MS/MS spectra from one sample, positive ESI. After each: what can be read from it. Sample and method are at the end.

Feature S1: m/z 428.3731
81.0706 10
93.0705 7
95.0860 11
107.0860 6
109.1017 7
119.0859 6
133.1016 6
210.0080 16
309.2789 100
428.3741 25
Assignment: Best ion formula, uncertain: C25H50NO4+. Confidence 0.81. Eluted at 630 s.
Peaks:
  81.0706 C6H9+
  93.0705 C7H9+
  95.0860 C7H11+
  107.0860 C8H11+
  109.1017 C8H13+
  119.0859 C9H11+
  133.1016 C10H13+
  309.2789 C20H37O2+
  428.3741 C25H50NO4+ (precursor)

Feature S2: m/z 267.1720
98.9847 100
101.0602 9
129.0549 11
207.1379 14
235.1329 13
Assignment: C12H28O4P+; most likely C12H27O4P as [M+H]+. No structure assigned. Class: Organic phosphoric acids and derivatives. Confidence 0.99. Eluted at 611 s.
Possible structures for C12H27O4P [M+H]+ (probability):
  Tributyl phosphate, CCCCOP(=O)(OCCCC)OCCCC 0.30
  Triisobutyl phosphate, CC(C)COP(=O)(OCC(C)C)OCC(C)C 0.04
  tritert-butyl phosphate, CC(C)(C)OP(=O)(OC(C)(C)C)OC(C)(C)C 0.03
  none of these 0.63
Peaks:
  98.9847 H4O4P+

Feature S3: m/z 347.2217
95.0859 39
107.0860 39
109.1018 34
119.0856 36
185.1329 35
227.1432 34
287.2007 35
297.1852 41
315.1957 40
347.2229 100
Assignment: Ion formula C21H31O4+; adduct and structure open. Confidence 1.00. Eluted at 624 s.
Peaks:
  95.0859 C7H11+
  107.0860 C8H11+
  109.1018 C8H13+
  119.0856 C9H11+
  185.1329 C14H17+
  227.1432 C16H19O+
  287.2007 C19H27O2+ loss of C2H4O2
  297.1852 C20H25O2+ loss of CH6O2
  315.1957 C20H27O3+ loss of CH4O
  347.2229 C21H31O4+ (precursor)

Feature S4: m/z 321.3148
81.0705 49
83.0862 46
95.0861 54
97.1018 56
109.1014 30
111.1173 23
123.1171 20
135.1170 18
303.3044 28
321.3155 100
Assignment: Ion formula C22H41O+; adduct and structure open. Class: Fatty Acyls. Possibly formed in the source. Confidence 1.00. Eluted at 744 s.
Peaks:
  81.0705 C6H9+
  83.0862 C6H11+
  95.0861 C7H11+
  97.1018 C7H13+
  109.1014 C8H13+
  111.1173 C8H15+
  123.1171 C9H15+
  135.1170 C10H15+
  321.3155 C22H41O+ (precursor)

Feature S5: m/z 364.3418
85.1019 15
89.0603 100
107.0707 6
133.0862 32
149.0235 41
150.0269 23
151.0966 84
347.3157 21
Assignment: C20H46NO4+; most likely C20H42O4 as [M+NH4]+. No structure assigned. Class: Organooxygen compounds. Confidence 0.92. Eluted at 678 s.
Possible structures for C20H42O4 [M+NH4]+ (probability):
  2-[2-(2-tetradecoxyethoxy)ethoxy]ethanol, CCCCCCCCCCCCCCOCCOCCOCCO 0.30
  none of these 0.70
Peaks:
  85.1019 C6H13+
  107.0707 C4H11O3+
  151.0966 C6H15O4+
  347.3157 C20H43O4+ loss of NH3

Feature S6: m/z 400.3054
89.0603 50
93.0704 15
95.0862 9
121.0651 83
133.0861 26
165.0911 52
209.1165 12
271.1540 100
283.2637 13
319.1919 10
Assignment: Ion formula C22H42NO5+; adduct and structure open. Confidence 1.00. Eluted at 631 s.
Peaks:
  93.0704 C7H9+
  95.0862 C7H11+
  121.0651 C8H9O+
  165.0911 C10H13O2+
  271.1540 C14H23O5+
  283.2637 C18H35O2+

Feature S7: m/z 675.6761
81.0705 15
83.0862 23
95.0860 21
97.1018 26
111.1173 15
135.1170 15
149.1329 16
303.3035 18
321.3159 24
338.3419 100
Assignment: Ion formula C44H87N2O2+; adduct and structure open. Class: Fatty Acyls. Confidence 0.99. Eluted at 746 s.
Peaks:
  81.0705 C6H9+
  83.0862 C6H11+
  95.0860 C7H11+
  97.1018 C7H13+
  111.1173 C8H15+
  135.1170 C10H15+
  149.1329 C11H17+
  321.3159 C22H41O+
  338.3419 C22H44NO+

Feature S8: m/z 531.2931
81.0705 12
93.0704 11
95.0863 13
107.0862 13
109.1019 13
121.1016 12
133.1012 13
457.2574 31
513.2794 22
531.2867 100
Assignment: C28H44NaO8+; most likely C28H44O8 as [M+Na]+. No structure assigned. Confidence 0.91. Eluted at 635 s.
Peaks:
  81.0705 C6H9+
  93.0704 C7H9+
  95.0863 C7H11+
  107.0862 C8H11+
  109.1019 C8H13+
  121.1016 C9H13+
  133.1012 C10H13+
  457.2574 C25H38NaO6+ loss of C3H6O2

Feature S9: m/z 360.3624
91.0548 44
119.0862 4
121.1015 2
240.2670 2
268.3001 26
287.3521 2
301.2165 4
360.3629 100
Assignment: [M]+ of C25H46N: Cetalkonium, CCCCCCCCCCCCCCCC[N+](C)(C)Cc1ccccc1, or an isomer much like it. Class: Benzene and substituted derivatives. Confidence 0.95. Eluted at 705 s.
Possible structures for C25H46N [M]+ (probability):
  Cetalkonium, CCCCCCCCCCCCCCCC[N+](C)(C)Cc1ccccc1 0.95
  none of these 0.05
Peaks:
  91.0548 C7H7+
  119.0862 C9H11+
  121.1015 C9H13+
  268.3001 C18H38N+ loss of C7H8
  360.3629 C25H46N+ (precursor)

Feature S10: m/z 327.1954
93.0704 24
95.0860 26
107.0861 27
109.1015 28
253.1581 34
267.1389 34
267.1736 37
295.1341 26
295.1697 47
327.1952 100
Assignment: Ion formula C21H27O3+; adduct and structure open. Confidence 1.00. Eluted at 625 s.
Peaks:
  93.0704 C7H9+
  95.0860 C7H11+
  107.0861 C8H11+
  109.1015 C8H13+
  267.1389 C18H19O2+ loss of C3H8O
  295.1697 C20H23O2+ loss of CH4O
  327.1952 C21H27O3+ (precursor)

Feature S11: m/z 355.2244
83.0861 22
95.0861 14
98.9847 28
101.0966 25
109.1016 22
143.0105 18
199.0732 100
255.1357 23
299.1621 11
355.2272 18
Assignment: C16H36O6P+; most likely C16H35O6P as [M+H]+. No structure assigned. Class: Organic phosphoric acids and derivatives. Confidence 0.95. Eluted at 621 s.
Possible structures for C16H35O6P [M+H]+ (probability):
  CCCCOCCOP(=O)(OCCCC)OCCOCCCC (in silico) 0.22
  none of these 0.78
Peaks:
  83.0861 C6H11+
  95.0861 C7H11+
  98.9847 H4O4P+
  101.0966 C6H13O+
  109.1016 C8H13+
  143.0105 C2H8O5P+
  199.0732 C6H16O5P+
  255.1357 C10H24O5P+
  299.1621 C12H28O6P+ loss of C4H8
  355.2272 C16H36O6P+ (precursor)

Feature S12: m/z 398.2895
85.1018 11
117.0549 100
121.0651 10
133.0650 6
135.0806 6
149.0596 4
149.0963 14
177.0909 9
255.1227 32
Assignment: C22H40NO5+; most likely C22H36O5 as [M+NH4]+. No structure assigned. Class: Phenol ethers. Confidence 0.98. Eluted at 658 s.
Peaks:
  85.1018 C6H13+
  117.0549 C5H9O3+
  121.0651 C8H9O+
  133.0650 C9H9O+
  135.0806 C9H11O+
  149.0596 C9H9O2+
  149.0963 C10H13O+
  177.0909 C11H13O2+
  255.1227 C13H19O5+

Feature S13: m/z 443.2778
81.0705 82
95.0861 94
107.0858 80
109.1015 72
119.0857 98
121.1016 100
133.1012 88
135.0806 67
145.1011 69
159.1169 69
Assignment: Best ion formula, uncertain: C27H39O5+. Confidence 0.89. Eluted at 625 s.
Peaks:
  81.0705 C6H9+
  95.0861 C7H11+
  107.0858 C8H11+
  109.1015 C8H13+
  119.0857 C9H11+
  121.1016 C9H13+
  133.1012 C10H13+
  135.0806 C9H11O+
  145.1011 C11H13+
  159.1169 C12H15+

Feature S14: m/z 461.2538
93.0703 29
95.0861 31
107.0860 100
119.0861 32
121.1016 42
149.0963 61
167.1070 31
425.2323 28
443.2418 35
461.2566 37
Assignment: Ion formula C26H37O7+; adduct and structure open. Confidence 1.00. Eluted at 589 s.
Peaks:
  93.0703 C7H9+
  95.0861 C7H11+
  107.0860 C8H11+
  119.0861 C9H11+
  121.1016 C9H13+
  149.0963 C10H13O+
  167.1070 C10H15O2+
  425.2323 C26H33O5+ loss of 2 H2O
  461.2566 C26H37O7+ (precursor)

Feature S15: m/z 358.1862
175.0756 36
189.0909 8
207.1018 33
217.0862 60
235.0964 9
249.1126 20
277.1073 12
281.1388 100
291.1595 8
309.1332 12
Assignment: C17H28NO7+; most likely C17H24O7 as [M+NH4]+. No structure assigned. Confidence 0.99. Eluted at 564 s.
Peaks:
  175.0756 C11H11O2+
  189.0909 C12H13O2+
  207.1018 C12H15O3+
  249.1126 C14H17O4+
  277.1073 C15H17O5+ loss of C2H11NO2
  281.1388 C15H21O5+ loss of C2H7NO2
  309.1332 C16H21O6+ loss of CH7NO

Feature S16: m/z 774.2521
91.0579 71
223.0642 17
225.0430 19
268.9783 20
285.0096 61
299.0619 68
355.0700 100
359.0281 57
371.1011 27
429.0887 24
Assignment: No confident match or formula. Eluted at 744 s.

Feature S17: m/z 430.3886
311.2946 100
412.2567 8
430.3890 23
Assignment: Ion formula C25H52NO4+; adduct and structure open. Confidence 0.93. Eluted at 653 s.
Possible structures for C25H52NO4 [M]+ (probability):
  bis(2-hydroxyethyl)-methyl-(2-octadecanoyloxyethyl)azanium, CCCCCCCCCCCCCCCCCC(=O)OCC[N+](C)(CCO)CCO 0.36
  none of these 0.64
Peaks:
  311.2946 C20H39O2+
  430.3890 C25H52NO4+ (precursor)

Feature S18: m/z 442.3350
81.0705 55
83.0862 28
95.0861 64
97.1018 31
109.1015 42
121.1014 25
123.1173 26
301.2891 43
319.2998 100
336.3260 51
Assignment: C25H48NO3S+ fits the precursor and fragments; [M+H]+ of C25H47NO3S. Structure not assigned. Eluted at 681 s.
Peaks:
  81.0705 C6H9+
  83.0862 C6H11+
  95.0861 C7H11+
  97.1018 C7H13+
  109.1015 C8H13+
  121.1014 C9H13+
  123.1173 C9H15+
  301.2891 C22H37+
  319.2998 C22H39O+
  336.3260 C22H42NO+

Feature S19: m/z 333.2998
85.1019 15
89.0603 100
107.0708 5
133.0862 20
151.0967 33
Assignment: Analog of Triethylene Glycol Monododecyl Ether (CCCCCCCCCCCCOCCOCCOCCO); mass difference +14.0157, +CH2. Ion C19H41O4+, neutral C19H40O4. Reads as one more CH2 (methylated form or homolog). The formula is firmer than the structure. Eluted at 665 s.
Peaks:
  85.1019 C6H13+
  107.0708 C4H11O3+
  151.0967 C6H15O4+

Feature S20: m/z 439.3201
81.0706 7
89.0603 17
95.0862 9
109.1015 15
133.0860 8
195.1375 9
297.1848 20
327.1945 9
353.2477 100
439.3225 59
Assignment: Ion formula C29H43O3+; adduct and structure open. Confidence 0.97. Eluted at 666 s.
Peaks:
  81.0706 C6H9+
  95.0862 C7H11+
  109.1015 C8H13+
  297.1848 C20H25O2+
  353.2477 C24H33O2+ loss of C5H10O
  439.3225 C29H43O3+ (precursor)

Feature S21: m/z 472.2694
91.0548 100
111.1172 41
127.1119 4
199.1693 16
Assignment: Ion formula C27H38NO6+; adduct and structure open. Class: Benzene and substituted derivatives. Confidence 1.00. Eluted at 657 s.
Peaks:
  91.0548 C7H7+
  111.1172 C8H15+
  127.1119 C8H15O+
  199.1693 C12H23O2+

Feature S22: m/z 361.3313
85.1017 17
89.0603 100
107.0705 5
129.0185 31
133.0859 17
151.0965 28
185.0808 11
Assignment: C21H45O4+; most likely C21H44O4 as [M+H]+. No structure assigned. Class: Organooxygen compounds. Confidence 0.97. Eluted at 691 s.
Possible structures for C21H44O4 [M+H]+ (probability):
  2-[2-(2-pentadecoxyethoxy)ethoxy]ethanol, CCCCCCCCCCCCCCCOCCOCCOCCO 0.47
  none of these 0.53
Peaks:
  85.1017 C6H13+
  107.0705 C4H11O3+
  151.0965 C6H15O4+

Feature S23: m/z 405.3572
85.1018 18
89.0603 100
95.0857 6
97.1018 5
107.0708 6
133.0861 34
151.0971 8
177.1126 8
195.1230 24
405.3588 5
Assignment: Ion formula C23H49O5+; adduct and structure open. Class: Organooxygen compounds. Confidence 1.00. Eluted at 690 s.
Peaks:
  85.1018 C6H13+
  95.0857 C7H11+
  97.1018 C7H13+
  107.0708 C4H11O3+
  151.0971 C6H15O4+
  195.1230 C8H19O5+
  405.3588 C23H49O5+ (precursor)

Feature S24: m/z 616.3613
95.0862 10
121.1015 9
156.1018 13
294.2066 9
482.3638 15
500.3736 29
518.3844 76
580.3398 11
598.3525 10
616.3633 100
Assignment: Best ion formula, uncertain: C31H55NO9P+. This ion alone may not settle the call. Confidence 0.64. Eluted at 602 s.
Peaks:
  95.0862 C7H11+
  121.1015 C9H13+
  156.1018 C8H14NO2+
  294.2066 C17H28NO3+
  518.3844 C31H52NO5+ loss of H3PO4
  580.3398 C31H51NO7P+ loss of 2 H2O
  598.3525 C31H53NO8P+ loss of H2O
  616.3633 C31H55NO9P+ (precursor)

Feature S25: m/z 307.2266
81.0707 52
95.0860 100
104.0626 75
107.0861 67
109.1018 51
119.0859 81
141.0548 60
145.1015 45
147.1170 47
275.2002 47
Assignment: Ion formula C19H31O3+; adduct and structure open. Confidence 1.00. Eluted at 645 s.
Peaks:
  81.0707 C6H9+
  95.0860 C7H11+
  104.0626 C8H8+•
  107.0861 C8H11+
  109.1018 C8H13+
  119.0859 C9H11+
  141.0548 C7H9O3+
  145.1015 C11H13+
  147.1170 C11H15+

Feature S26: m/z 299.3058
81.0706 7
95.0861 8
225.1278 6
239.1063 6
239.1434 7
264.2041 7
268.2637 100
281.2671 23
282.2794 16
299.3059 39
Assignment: C18H39N2O+; most likely C18H38N2O as [M+H]+. No structure assigned. Confidence 0.97. Eluted at 578 s.
Peaks:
  81.0706 C6H9+
  95.0861 C7H11+
  268.2637 C17H34NO+ loss of CH5N
  282.2794 C18H36NO+ loss of NH3
  299.3059 C18H39N2O+ (precursor)

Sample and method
Source given for the study: environmental samples
Instrument: Q Exactive
Preparation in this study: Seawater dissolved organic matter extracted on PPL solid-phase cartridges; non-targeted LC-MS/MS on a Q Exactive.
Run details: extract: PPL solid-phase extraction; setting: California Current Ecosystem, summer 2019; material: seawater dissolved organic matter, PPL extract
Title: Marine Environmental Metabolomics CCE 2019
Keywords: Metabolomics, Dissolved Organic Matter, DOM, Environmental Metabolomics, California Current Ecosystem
